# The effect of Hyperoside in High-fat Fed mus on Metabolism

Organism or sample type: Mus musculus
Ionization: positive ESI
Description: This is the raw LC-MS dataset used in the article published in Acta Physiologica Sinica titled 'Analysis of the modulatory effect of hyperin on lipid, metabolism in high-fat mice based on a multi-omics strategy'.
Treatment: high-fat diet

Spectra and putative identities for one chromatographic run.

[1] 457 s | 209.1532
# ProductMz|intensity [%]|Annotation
55.055|35|C4H7+
83.050|48|C5H7O+
83.086|49|C6H11+
93.070|12|C7H9+
107.086|24|C8H11+
109.101|29|C8H13+
111.081|11|C7H11O+ loss of C6H10O
121.101|26|C9H13+ loss of C4H8O2
123.117|11|C9H15+ loss of C4H6O2
125.096|14|C8H13O+ loss of C5H8O
131.085|14|C10H11+ loss of C3H10O2
133.101|11|C10H13+ loss of C3H8O2
149.096|28|C10H13O+ loss of C3H8O
151.112|63|C10H15O+ loss of C3H6O
167.070|15|
167.143|100|C11H19O+ loss of C2H2O
191.106|41|
209.153|45|C13H21O2+ precursor
Call: The ion is C13H21O2+.

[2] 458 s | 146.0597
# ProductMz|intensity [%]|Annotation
71.050|5|
72.081|8|
81.034|6|C5H5O+ loss of C4H3N
82.066|4|
84.081|5|
86.097|10|
91.055|5|C7H7+ loss of C2HNO
99.044|17|
100.048|6|
100.076|11|
100.112|6|
111.044|4|
118.065|85|C8H8N+ loss of CO
123.964|8|
128.071|8|
129.054|5|
130.086|4|
146.060|100|C9H8NO+ precursor
Call: The ion is C9H8NO+.

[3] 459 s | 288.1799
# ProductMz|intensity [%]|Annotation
70.066|11|C4H8N+
72.081|11|C4H10N+
84.081|8|C5H10N+
86.060|14|C4H8NO+
86.097|48|C5H12N+
87.044|10|C4H7O2+
98.060|50|C5H8NO+
126.055|33|C6H8NO2+
129.102|10|
132.102|15|C6H14NO2+
149.096|16|C10H13O+
184.134|24|C10H18NO2+
206.154|9|C13H20NO+ loss of CH6O4
224.164|21|C13H22NO2+ loss of CH2O2 + H2O
229.097|9|
234.149|14|C14H20NO2+ loss of 3 H2O
252.159|100|C14H22NO3+ loss of 2 H2O
288.179|63|C14H26NO5+ precursor
Call: Likely formula C14H25NO5 ([M+H]+, ion C14H26NO5+).

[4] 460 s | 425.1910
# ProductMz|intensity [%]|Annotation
70.066|44|C4H8N+
72.081|24|C4H10N+
86.097|6|C5H12N+
116.071|35|C5H10NO2+
120.081|10|C8H10N+
128.071|4|
198.091|8|C13H12NO+
213.123|100|C10H17N2O3+
244.097|5|C14H14NO3+
246.112|6|C14H16NO3+
247.119|4|
263.139|12|C14H19N2O3+
264.122|25|C14H18NO4+
341.149|75|C19H21N2O4+ loss of CH8O4
371.161|6|
389.170|39|C20H25N2O6+ loss of 2 H2O
407.181|4|C20H27N2O7+ loss of H2O
425.193|13|C20H29N2O8+ precursor
Call: Likely formula C20H28N2O8 ([M+H]+, ion C20H29N2O8+). Likely class: Carboxylic acids and derivatives.
Possible structures for C20H28N2O8 [M+H]+ (probability): O=C(CNC(Cc1ccccc1)C(=O)N1CCCC1C(=O)O)C(O)C(O)C(O)CO (in silico), p=0.09; O=C(O)C1CCCN1C(=O)C(Cc1ccccc1)NCC1(O)OC(CO)C(O)C1O (in silico), p=0.03; not listed, p=0.88

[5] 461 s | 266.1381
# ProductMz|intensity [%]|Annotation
69.070|11|C5H9+
70.066|22|
81.070|15|C6H9+
83.086|11|C6H11+
84.081|13|
95.086|19|C7H11+
97.101|10|C7H13+
107.086|11|C8H11+
109.065|7|C7H9O+
109.101|10|C8H13+
135.117|11|C10H15+
163.122|11|
189.090|28|C12H13O2+ loss of C2H7NO2
191.118|41|
231.101|21|C14H15O3+ loss of H2O + NH3
248.130|12|
249.111|86|C14H17O4+ loss of NH3
266.139|100|C14H20NO4+ precursor
Call: The ion is C14H20NO4+.

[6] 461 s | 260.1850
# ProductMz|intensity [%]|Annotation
58.066|4|C3H8N+
60.045|5|C2H6NO+
70.066|3|
74.061|100|C3H8NO+
84.081|9|C5H10N+
85.029|15|C4H5O2+
86.097|32|C5H12N+
102.055|8|C4H8NO2+
113.060|9|C6H9O2+
116.071|2|
130.050|5|C5H8NO3+
132.102|21|C6H14NO2+
140.144|2|
145.076|8|
170.060|12|
188.070|37|
237.091|4|
260.186|9|C13H26NO4+ precursor
Call: The ion is C13H26NO4+. Likely class: Carboxylic acids and derivatives.

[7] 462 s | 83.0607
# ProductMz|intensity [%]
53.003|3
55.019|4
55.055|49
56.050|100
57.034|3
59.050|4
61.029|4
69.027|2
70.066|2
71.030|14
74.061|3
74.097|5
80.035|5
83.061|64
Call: Unknown.

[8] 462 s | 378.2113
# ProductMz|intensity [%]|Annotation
70.066|3|
73.029|3|
86.097|3|
91.055|5|C7H7+
116.071|5|
120.081|3|
125.060|5|C7H9O2+
131.085|9|C10H11+
133.101|100|C10H13+
137.060|3|
147.117|8|C11H15+
151.112|4|C10H15O+
175.111|17|C12H15O+
193.122|48|C12H17O2+
211.132|6|C12H19O3+
243.088|3|
244.090|7|
332.126|4|
Call: Likely formula C17H28O8 ([M+NH4]+, ion C17H32NO8+).

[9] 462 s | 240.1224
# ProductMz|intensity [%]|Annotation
84.081|2|C5H10N+
126.055|3|C6H8NO2+
134.096|6|C9H12N+
135.100|4|
140.047|2|
167.049|3|
179.060|3|
194.117|40|C11H16NO2+ loss of CH2O2
195.044|12|
196.096|3|C10H14NO3+ loss of C2H4O
197.128|3|
198.132|2|
198.185|15|
199.188|6|
218.060|3|
222.021|2|
222.111|4|C12H16NO3+ loss of H2O
240.123|100|C12H18NO4+ precursor
Call: The ion is C12H18NO4+.

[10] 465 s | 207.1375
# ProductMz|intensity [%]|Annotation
85.065|17|C5H9O+
95.086|100|C7H11+
107.086|19|C8H11+
113.060|13|C6H9O2+ loss of C7H10
119.086|23|C9H11+ loss of C4H8O2
120.081|13|
121.101|14|C9H13+ loss of C4H6O2
123.080|87|C8H11O+ loss of C5H8O
123.116|9|C9H15+ loss of C4H4O2
135.117|12|C10H15+ loss of C3H4O2
147.080|9|C10H11O+ loss of C3H8O
147.117|24|C11H15+ loss of C2H4O2
149.096|84|C10H13O+ loss of C3H6O
161.132|28|C12H17+ loss of CH2O2
162.055|11|
165.127|19|C11H17O+ loss of C2H2O
189.127|42|C13H17O+ loss of H2O
207.137|74|C13H19O2+ precursor
Call: Formula C13H18O2 ([M+H]+), rings plus double bonds: 5. No structure assigned.

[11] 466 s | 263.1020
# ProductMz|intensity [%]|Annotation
70.066|79|C4H8N+
72.081|13|C4H10N+
81.070|13|C6H9+
84.081|6|C5H10N+
86.097|13|
95.086|16|C7H11+
109.101|5|
116.071|100|C5H10NO2+
119.086|5|C9H11+
120.081|62|C8H10N+
136.076|17|C8H10NO+
145.023|6|
157.076|75|C10H9N2+
164.017|10|
175.087|50|C10H11N2O+ loss of C3H4O3
203.082|17|C11H11N2O2+ loss of C2H4O2
221.092|25|C11H13N2O3+ loss of C2H2O
245.072|22|
Call: The ion is C13H15N2O4+.
Possible structures for C13H14N2O4 [M+H]+ (probability): CC(=O)N1C(C(=O)O)CC2(O)c3ccccc3NC12, p=0.15; not listed, p=0.85

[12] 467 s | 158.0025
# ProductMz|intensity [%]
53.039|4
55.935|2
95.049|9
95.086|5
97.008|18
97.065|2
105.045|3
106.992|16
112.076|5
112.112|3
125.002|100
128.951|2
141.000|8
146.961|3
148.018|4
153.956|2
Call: No confident match or formula.

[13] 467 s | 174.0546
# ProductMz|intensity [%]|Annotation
84.045|4|
84.081|3|
86.097|16|
96.045|4|
109.101|2|
114.055|9|
115.039|4|
118.065|6|C8H8N+ loss of C2O2
128.107|5|
132.044|23|C8H6NO+ loss of C2H2O
132.102|5|
146.060|75|C9H8NO+ loss of CO
146.080|4|
156.102|4|
174.055|100|C10H8NO2+ precursor
Call: The ion is C10H8NO2+.
Possible structures (probability): N-Phenylmaleimide, O=C1C=CC(=O)N1c1ccccc1 as [M+H]+, p=0.09; (2-oxo-2,3-dihydro-1H-indol-3-yl)acetic acid, O=C(O)CC1C(O)=Nc2ccccc21 as [M+H-H2O]+, p=0.06; not listed, p=0.85

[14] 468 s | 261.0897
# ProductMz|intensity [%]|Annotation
73.064|6|C4H9O+
85.027|2|
86.005|7|C3H4NS+
86.096|2|
116.017|17|C4H6NOS+
120.081|3|
140.053|18|C7H10NS+
142.068|6|C7H12NS+
143.027|27|C5H7N2OS+
144.011|16|C5H6NO2S+
162.022|40|C5H8NO3S+ loss of C5H9NO
171.022|6|C6H7N2O2S+ loss of C4H10O2
189.033|24|C6H9N2O3S+ loss of C4H8O
197.074|4|
243.079|100|C10H15N2O3S+ loss of H2O
244.082|2|
261.090|22|C10H17N2O4S+ precursor
Call: Likely formula C10H16N2O4S ([M+H]+, ion C10H17N2O4S+). Likely class: Carboxylic acids and derivatives.

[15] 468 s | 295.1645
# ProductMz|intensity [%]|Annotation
59.050|4|
70.066|3|
72.081|17|C4H10N+
84.081|3|
86.097|5|C5H12N+
99.092|10|C5H11N2+
100.076|43|C5H10NO+
117.102|100|C5H13N2O+
120.081|4|
123.056|6|C6H7N2O+
136.075|35|C8H10NO+
137.060|43|C8H9O2+
179.070|14|C10H11O3+
250.143|25|C14H20NO3+ loss of CH3NO
267.170|13|C14H23N2O3+ loss of CO
277.152|4|
295.168|22|C15H23N2O4+ precursor
Call: The ion is C15H23N2O4+. Likely class: Phenols.

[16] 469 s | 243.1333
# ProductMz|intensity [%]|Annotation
69.070|7|C5H9+
70.066|4|C4H8N+
72.081|3|C4H10N+
84.045|58|C4H6NO+
84.081|4|C5H10N+
86.097|100|C5H12N+
113.060|7|
116.017|3|
129.066|40|C5H9N2O2+
130.086|4|C6H12NO2+
132.102|63|C6H14NO2+
161.096|6|
169.134|7|C9H17N2O+ loss of C2H2O3
189.091|5|
197.128|93|C10H17N2O2+ loss of CH2O2
207.101|4|
215.082|3|
243.135|3|C11H19N2O4+ precursor
Call: Level 3: related to the [M+H]+ ion of Pyroglutamylvaline, CC(C)C(NC(=O)C1CCC(=O)N1)C(=O)O, with +CH2 (+14.0157 Da). Ion C11H19N2O4+, neutral C11H18N2O4. Probably one more CH2 (methylated form or homolog); the site is not known. The link is tentative.

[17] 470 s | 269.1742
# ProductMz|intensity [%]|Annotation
81.070|24|C6H9+
95.086|26|C7H11+
107.086|22|C8H11+
109.101|25|C8H13+
133.101|24|C10H13+
135.080|37|C9H11O+
151.111|30|C10H15O+
173.132|32|C13H17+ loss of C2H8O4
175.111|25|C12H15O+ loss of C3H10O3
179.106|48|C11H15O2+ loss of C4H10O2
187.148|30|C14H19+ loss of CH6O4
191.143|49|C13H19O+ loss of C2H6O3
193.122|46|C12H17O2+ loss of C3H8O2
205.158|29|C14H21O+ loss of CH2O2 + H2O
215.143|41|C15H19O+ loss of 3 H2O
233.153|89|C15H21O2+ loss of 2 H2O
251.163|49|C15H23O3+ loss of H2O
269.174|100|C15H25O4+ precursor
Call: Likely formula C15H24O4 ([M+H]+, ion C15H25O4+).
Possible structures for C15H24O4 [M+H]+ (probability): Deoxydihydro-artemisinin, CC1CCC2C(C)C(O)OC3OC4(C)CCC1C32O4, p=0.10; CC1CCC2C(C)COC3OC4(C)CCC1C32OO4, p=0.03; not listed, p=0.87

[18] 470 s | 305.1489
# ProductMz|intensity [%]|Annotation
70.066|3|
72.081|13|C4H10N+
86.097|2|
188.070|3|
189.055|2|
189.072|2|
217.049|12|C12H9O4+ loss of C4H12N2
218.081|17|C12H12NO3+ loss of C4H9NO
234.076|16|C12H12NO4+ loss of C4H9N
246.076|41|C13H12NO4+ loss of C3H9N
264.086|13|
288.123|100|C16H18NO4+ loss of NH3
289.126|4|
305.150|19|C16H21N2O4+ precursor
Call: The ion is C16H21N2O4+. Likely class: Phenols.

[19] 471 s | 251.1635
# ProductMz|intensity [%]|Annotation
81.070|44|C6H9+
93.070|30|C7H9+
95.086|45|C7H11+
99.081|23|C6H11O+
105.070|22|C8H9+
107.086|36|C8H11+
133.101|39|C10H13+
145.101|23|C11H13+
147.117|24|C11H15+
173.132|35|C13H17+ loss of C2H6O3
175.111|24|C12H15O+ loss of C3H8O2
187.148|29|C14H19+ loss of CH2O2 + H2O
193.122|39|C12H17O2+ loss of C3H6O
205.158|49|C14H21O+ loss of CH2O2
207.138|34|C13H19O2+ loss of C2H4O
215.143|25|C15H19O+ loss of 2 H2O
233.153|60|C15H21O2+ loss of H2O
251.163|100|C15H23O3+ precursor
Call: The ion is C15H23O3+.

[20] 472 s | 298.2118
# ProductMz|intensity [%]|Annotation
69.070|5|
70.066|5|C4H8N+
71.086|3|
81.070|5|C6H9+
83.086|4|C6H11+
84.081|4|C5H10N+
86.097|3|C5H12N+
95.061|4|C5H7N2+
95.086|4|
110.071|27|C5H8N3+
112.087|6|C5H10N3+
116.070|3|C5H10NO2+
156.076|25|C6H10N3O2+
252.206|31|C14H26N3O+ loss of CH2O2
254.222|4|C14H28N3O+ loss of CO2
256.263|5|
257.266|4|
298.212|100|C15H28N3O3+ precursor
Call: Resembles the [M+H]+ spectrum of a known compound (CCCCCCCCC(=O)NC(Cc1c[nH]cn1)C(=O)O, m/z 296.1969); the precursor differs by +H2. Ion C15H28N3O3+, neutral C15H27N3O3. The link is tentative.

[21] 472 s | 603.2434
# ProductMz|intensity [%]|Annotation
70.066|100|C4H8N+
136.076|20|C8H10NO+
213.124|5|C10H17N2O3+
269.129|6|C16H17N2O2+
315.133|59|C17H19N2O4+
343.129|9|C18H19N2O5+
366.179|5|
371.123|9|C19H19N2O6+
412.186|37|C22H26N3O5+
440.182|6|
461.170|29|C26H25N2O6+
478.196|11|C26H28N3O6+
489.164|4|
506.190|9|
516.173|3|
530.225|4|
534.187|22|C28H28N3O8+ loss of C4H7N
575.248|9|C31H35N4O7+ loss of CO
Call: Likely formula C32H34N4O8 ([M+H]+, ion C32H35N4O8+). Likely class: Carboxylic acids and derivatives.

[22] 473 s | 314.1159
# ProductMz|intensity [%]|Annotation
86.097|5|C5H12N+
132.102|3|
151.050|18|C7H7N2O2+
169.043|9|C7H9N2OS+
197.038|17|C8H9N2O2S+
268.129|100|C12H18N3O4+ loss of CH2S
269.131|2|
314.116|7|C13H20N3O4S+ precursor
Call: Level 4: C13H19N3O4S | [M+H]+.

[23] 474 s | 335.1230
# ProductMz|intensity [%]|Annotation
70.066|6|C4H8N+
84.081|7|C5H10N+
86.097|6|C5H12N+
104.107|11|
116.071|5|C5H10NO2+
166.049|5|C8H8NO3+
176.074|9|
182.081|4|C9H12NO3+
257.091|6|C14H13N2O3+ loss of C2H6O3
271.107|6|C15H15N2O3+ loss of CH2O2 + H2O
272.091|7|
286.094|8|
287.102|6|C15H15N2O4+ loss of CH4O2
289.118|37|C15H17N2O4+ loss of CH2O2
299.102|13|C16H15N2O4+ loss of 2 H2O
300.086|6|C16H14NO5+ loss of H2O + NH3
317.113|100|C16H17N2O5+ loss of H2O
335.122|20|C16H19N2O6+ precursor
Call: Likely formula C16H18N2O6 ([M+H]+, ion C16H19N2O6+).

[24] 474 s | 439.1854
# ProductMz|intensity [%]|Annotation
70.066|6|C4H8N+
72.081|69|C4H10N+
98.060|5|C5H8NO+
116.071|5|C5H10NO2+
123.044|5|C7H7O2+
155.070|10|C8H11O3+
183.065|18|C9H11O4+
201.054|71|C12H9O3+
256.060|37|C14H10NO4+
265.085|6|C17H13O3+
291.065|13|C18H11O4+
297.112|10|C18H17O4+
298.107|17|C17H16NO4+
323.091|100|C19H15O5+
352.118|4|C20H18NO5+ loss of C4H9NO
394.164|19|C23H24NO5+ loss of CH3NO
422.159|71|C24H24NO6+ loss of NH3
439.187|30|C24H27N2O6+ precursor
Call: The ion is C24H27N2O6+.

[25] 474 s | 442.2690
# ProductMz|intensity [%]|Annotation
70.066|4|C4H8N+
72.081|44|C4H10N+
86.097|5|C5H12N+
107.049|4|
112.112|3|
116.070|3|
149.060|3|
177.055|3|
205.133|17|C12H17N2O+
206.117|100|C12H16NO2+
220.133|10|C13H18NO2+
223.143|6|C12H19N2O2+
276.207|14|C16H26N3O+
277.190|12|C16H25N2O2+
294.217|11|C16H28N3O2+
424.259|2|
425.243|13|C25H33N2O4+ loss of NH3
442.269|39|C25H36N3O4+ precursor
Call: Likely formula C25H35N3O4 ([M+H]+, ion C25H36N3O4+). Likely class: Phenols.
Possible structures for C25H35N3O4 [M+H]+ (probability): NCCCCN(CCCNC(=O)CCc1ccc(O)cc1)C(=O)CCc1ccc(O)cc1 (in silico), p=0.17; O=C(CCc1ccc(O)cc1)NCCCCNCCCNC(=O)CCc1ccc(O)cc1 (in silico), p=0.03; not listed, p=0.80

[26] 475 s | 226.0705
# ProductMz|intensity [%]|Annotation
71.013|2|
84.081|5|
89.024|7|C3H5O3+
110.060|100|C6H8NO+
120.045|4|C7H6NO+
136.039|3|
161.096|2|
161.969|4|
172.039|70|C10H6NO2+ loss of 3 H2O
179.955|2|
180.065|9|C9H10NO3+ loss of CH2O2
190.050|93|C10H8NO3+ loss of 2 H2O
208.060|53|C10H10NO4+ loss of H2O
226.067|3|
Call: Likely formula C10H11NO5 ([M+H]+, ion C10H12NO5+).
Possible structures for C10H11NO5 [M+H]+ (probability): O=C(O)CC(O)C(=O)Nc1ccccc1O (in silico), p=0.18; not listed, p=0.82

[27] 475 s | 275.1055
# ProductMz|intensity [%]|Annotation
56.050|2|
61.011|2|
70.066|20|C4H8N+
74.061|6|C3H8NO+
84.081|8|C5H10N+
86.097|9|C5H12N+
104.053|26|C4H10NS+
116.071|100|C5H10NO2+
132.102|8|C6H14NO2+
144.065|3|
160.043|2|
203.139|6|C9H19N2O3+ loss of C2OS
212.165|4|
227.102|2|
229.097|10|
247.111|2|
275.103|3|C11H19N2O4S+ precursor
Call: Likely formula C11H18N2O4S ([M+H]+, ion C11H19N2O4S+). Likely class: Carboxylic acids and derivatives.
Possible structures for C11H18N2O4S [M+H]+ (probability): CSCCC(NC=O)C(=O)N1CCCC1C(=O)O (in silico), p=0.23; not listed, p=0.77

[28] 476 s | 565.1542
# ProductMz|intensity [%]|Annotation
295.059|20|C17H11O5+
307.059|22|C18H11O5+
325.070|53|C18H13O6+
337.070|33|C19H13O6+
349.070|29|
379.080|100|
391.081|37|
397.091|42|C21H17O8+
403.080|26|C23H15O7+
409.091|37|
421.091|19|C23H17O8+
427.103|22|C22H19O9+
433.091|32|C24H17O8+
439.102|14|C23H19O9+
445.091|16|
451.102|24|C24H19O9+
493.113|16|C26H21O10+ loss of H8O4
511.122|13|C26H23O11+ loss of 3 H2O
Call: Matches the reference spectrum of Isoschaftoside. Formula C26H28O14, ion [M+H]+, structure C1(O)C(O)C(CO)OC(c2c(O)c(C3OCC(O)C(O)C3O)c(O)c3c(=O)cc(-c4ccc(O)cc4)oc23)C1O. The spectrum does not separate it from Schaftoside (O=c1cc(-c2ccc(O)cc2)oc2c(C3OCC(O)C(O)C3O)c(O)c(C3OC(CO)C(O)C(O)C3O)c(O)c12). Belongs to Flavonoids.

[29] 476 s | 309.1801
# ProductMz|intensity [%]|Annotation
72.045|2|
72.081|17|C4H10N+
113.107|3|
114.091|72|C6H12NO+
131.118|100|C6H15N2O+
137.059|23|C8H9O2+
177.054|9|C10H9O3+
179.070|2|
250.143|16|C14H20NO3+ loss of C2H5NO
267.170|8|C14H23N2O3+ loss of C2H2O
309.180|11|C16H25N2O4+ precursor
Call: The ion is C16H25N2O4+. Likely class: Phenols.
